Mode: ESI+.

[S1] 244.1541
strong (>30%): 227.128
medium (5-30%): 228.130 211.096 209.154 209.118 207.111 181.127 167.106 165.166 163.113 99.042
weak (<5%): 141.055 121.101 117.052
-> The ion is C12H22NO4+. Confidence 0.97. RT = 3.7 min

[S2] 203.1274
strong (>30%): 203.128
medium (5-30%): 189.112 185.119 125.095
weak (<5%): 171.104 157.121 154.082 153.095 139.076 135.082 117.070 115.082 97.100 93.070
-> Likely formula C10H18O4 ([M+H]+, ion C10H19O4+). Confidence 0.95. RT = 3.9 min.
Ranked candidates for C10H18O4 [M+H]+: COC(=O)CCCCCCCC(=O)O: 0.45; Sebacic acid, O=C(O)CCCCCCCCC(=O)O: 0.21; other: 0.34

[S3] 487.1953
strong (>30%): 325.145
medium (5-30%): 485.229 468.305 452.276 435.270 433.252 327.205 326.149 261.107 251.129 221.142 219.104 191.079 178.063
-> Not annotated. RT = 4.1 min

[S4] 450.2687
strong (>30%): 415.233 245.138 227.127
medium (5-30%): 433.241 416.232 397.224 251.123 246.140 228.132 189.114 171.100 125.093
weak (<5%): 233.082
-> Tentative composition C21H40NO9+. RT = 4.3 min

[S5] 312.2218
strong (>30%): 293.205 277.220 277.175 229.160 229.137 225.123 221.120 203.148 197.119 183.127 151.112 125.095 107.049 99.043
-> Unassigned. RT = 4.7 min

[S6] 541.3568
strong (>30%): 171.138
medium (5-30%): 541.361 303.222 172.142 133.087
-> The ion is C26H53O11+. This ion alone may not settle the call. Confidence 0.96. RT = 5.0 min

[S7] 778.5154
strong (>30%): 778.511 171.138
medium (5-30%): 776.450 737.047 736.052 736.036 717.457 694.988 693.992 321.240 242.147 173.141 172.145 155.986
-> The ion is C36H76NO16+. This ion alone may not settle the call. Confidence 0.92. RT = 5.1 min

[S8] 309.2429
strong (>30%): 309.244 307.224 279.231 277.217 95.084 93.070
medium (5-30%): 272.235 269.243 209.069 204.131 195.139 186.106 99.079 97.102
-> Tentative composition C19H33O3+. Confidence 0.82. RT = 6.2 min

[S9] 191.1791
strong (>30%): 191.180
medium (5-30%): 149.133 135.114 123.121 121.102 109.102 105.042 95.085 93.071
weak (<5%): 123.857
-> The ion is C14H23+. Possibly formed in the source. Confidence 1.00. RT = 6.6 min

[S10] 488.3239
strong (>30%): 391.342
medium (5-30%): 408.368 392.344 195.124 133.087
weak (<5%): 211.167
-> The ion is C22H50NO8S+. Confidence 0.92. RT = 6.8 min

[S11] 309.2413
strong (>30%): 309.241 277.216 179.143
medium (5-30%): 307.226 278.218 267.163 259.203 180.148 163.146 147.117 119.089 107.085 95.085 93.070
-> The ion is C19H33O3+. Confidence 1.00. RT = 7.0 min

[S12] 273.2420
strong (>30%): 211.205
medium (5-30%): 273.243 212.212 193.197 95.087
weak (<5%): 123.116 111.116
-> Likely formula C16H32O3 ([M+H]+, ion C16H33O3+). Likely class: Organooxygen compounds. Confidence 0.97. RT = 7.1 min.
Ranked candidates for C16H32O3 [M+H]+: 1-(2-hydroxyethoxy)tetradecan-3-one, CCCCCCCCCCCC(=O)CCOCCO: 0.17; 2-hydroxyethyl tetradecanoate, CCCCCCCCCCCCCC(=O)OCCO: 0.03; other: 0.80

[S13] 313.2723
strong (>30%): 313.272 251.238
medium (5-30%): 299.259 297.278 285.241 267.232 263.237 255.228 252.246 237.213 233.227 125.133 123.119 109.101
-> The ion is C19H37O3+. Confidence 0.98. RT = 7.5 min

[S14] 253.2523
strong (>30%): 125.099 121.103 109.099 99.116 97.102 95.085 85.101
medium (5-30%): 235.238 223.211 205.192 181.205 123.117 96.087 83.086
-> Likely formula C17H32O ([M+H]+, ion C17H33O+). Confidence 0.92. RT = 7.9 min.
Ranked candidates for C17H32O [M+H]+: heptadec-8-en-2-one, CCCCCCCCC=CCCCCCC(C)=O: 0.09; heptadec-10-en-2-one, CCCCCCC=CCCCCCCCC(C)=O: 0.06; heptadec-9-en-2-one, CCCCCCCC=CCCCCCCC(C)=O: 0.06; heptadec-12-en-2-one, CCCCC=CCCCCCCCCCC(C)=O: 0.05; other: 0.74

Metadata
Species: Homo sapiens
Mass spectrometer: maXis
Preparation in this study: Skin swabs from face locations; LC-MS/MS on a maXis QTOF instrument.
Treatment: Colgate facial cleanser
Time: day 1, 4 hours after first use
Material: facial skin swab
Title: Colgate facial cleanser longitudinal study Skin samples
